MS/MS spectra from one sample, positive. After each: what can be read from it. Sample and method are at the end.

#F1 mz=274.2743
41.038 25 C3H5+
42.033 27 C2H4N+
42.059 2
43.054 100 C3H7+
44.048 14 C2H6N+
45.032 5
57.070 59 C4H9+
58.064 8 C3H8N+
62.060 4 C2H8NO+
69.070 3
70.065 56 C4H8N+
88.075 10 C4H10NO+
88.990 2
102.091 14 C5H12NO+
121.968 8
Composition C16H36NO2+; not identified further. Retention time: 1.6 min.
Chance of each structure: Lauryldiethanolamine, CCCCCCCCCCCCN(CCO)CCO as [M+H]+ 0.37 | Palmitic acid, CCCCCCCCCCCCCCCC(=O)O as [M+NH4]+ 0.12 | other 0.51

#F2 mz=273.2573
81.070 20 C6H9+
83.086 33 C6H11+
91.054 23 C7H7+
93.070 25 C7H9+
95.085 33 C7H11+
105.070 17 C8H9+
107.085 37 C8H11+
109.102 58 C8H13+
121.101 62 C9H13+
123.117 27 C9H15+
135.116 21 C10H15+
149.132 46 C11H17+
161.130 13
163.149 100 C12H19+
177.165 43 C13H21+
191.179 21 C14H23+
203.179 22 C15H23+
217.195 13 C16H25+
Composition C20H33+; not identified further. Retention time: 5.1 min.

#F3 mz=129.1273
41.038 11 C3H5+
43.054 16 C3H7+
55.053 14 C4H7+
57.069 28 C4H9+
59.048 19 C3H7O+
69.069 100 C5H9+
71.084 7 C5H11+
73.065 11 C4H9O+
83.086 7 C6H11+
86.025 2
96.958 5
111.116 25 C8H15+
Composition C8H17O+; not identified further. Retention time: 2.3 min.

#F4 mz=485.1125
57.070 57 C4H9+
90.976 30
123.046 55
186.220 58
192.999 12
208.031 21
209.033 100
210.033 19
210.980 30
211.022 62
212.027 52 C11H5F2NNa+
268.014 51
270.010 16
270.997 73
282.051 44
283.045 29 C14H7F3N2Na+
284.047 82
303.142 35
Composition C23H21F3N2NaO3S+; not identified further. Another ion of the same compound would help confirm this. Retention time: 4.4 min.

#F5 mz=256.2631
41.038 42 C3H5+
43.053 39 C3H7+
53.937 35
55.051 8
56.897 17
96.925 47
102.091 100 C5H12NO+
102.129 8
252.277 26
Ion C16H34NO+, likely [M+H]+ of C16H33NO; structure open. Retention time: 4.2 min.

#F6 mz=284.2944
41.037 72
41.064 4
41.965 10
43.054 100 C3H7+
54.927 20
55.054 36 C4H7+
57.070 43 C4H9+
57.935 30
71.940 57
71.970 4
79.053 55 C6H7+
79.092 5
81.069 32 C6H9+
83.084 43 C6H11+
88.077 37
230.224 2
Composition C18H38NO+; not identified further. Retention time: 5.1 min.

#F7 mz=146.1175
42.034 1
43.018 5 C2H3O+
44.997 6 CHO2+
45.033 2
46.029 1
56.049 5 C3H6N+
58.065 100 C3H8N+
86.096 26 C5H12N+
87.098 1
Composition C7H16NO2+; not identified further. Likely class: Carboxylic acids and derivatives. Retention time: 0.4 min.

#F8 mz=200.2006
43.017 14 C2H3O+
43.055 6 C3H7+
46.065 13 C2H8N+
55.935 6
57.033 8 C3H5O+
57.069 17 C4H9+
72.043 22 C3H6NO+
72.937 5
74.060 84 C3H8NO+
110.068 4
114.091 100 C6H12NO+
114.134 3
117.935 11
129.111 3
140.141 14
140.962 3
144.136 10
200.202 79 C12H26NO+ precursor
Ion C12H26NO+, likely [M+H]+ of C12H25NO; structure open. Retention time: 2.4 min.

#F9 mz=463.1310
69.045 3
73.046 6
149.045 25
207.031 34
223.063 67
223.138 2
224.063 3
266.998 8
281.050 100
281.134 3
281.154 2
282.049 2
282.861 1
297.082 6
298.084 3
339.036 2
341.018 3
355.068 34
Not annotated. Retention time: 4.5 min.

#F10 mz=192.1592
42.033 1
45.033 1
55.053 2
59.048 6 C3H7O+
86.059 2
98.096 12 C6H12N+
110.008 4
114.090 2 C6H12NO+
115.964 1
116.107 5 C6H14NO+
123.103 1
134.117 2
143.950 1
156.138 11 C9H18NO+
160.951 1
174.148 45 C9H20NO2+
174.216 1
192.159 100 C9H22NO3+ precursor
Formula C9H21NO3, ion [M+H]+. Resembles Triisopropanolamine (CC(O)CN(CC(C)O)CC(C)O) but not peak for peak; possibly an isomer. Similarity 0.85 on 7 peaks. Retention time: 0.5 min.

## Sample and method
Run type: blank
Title: Thapsia Chemical Defense
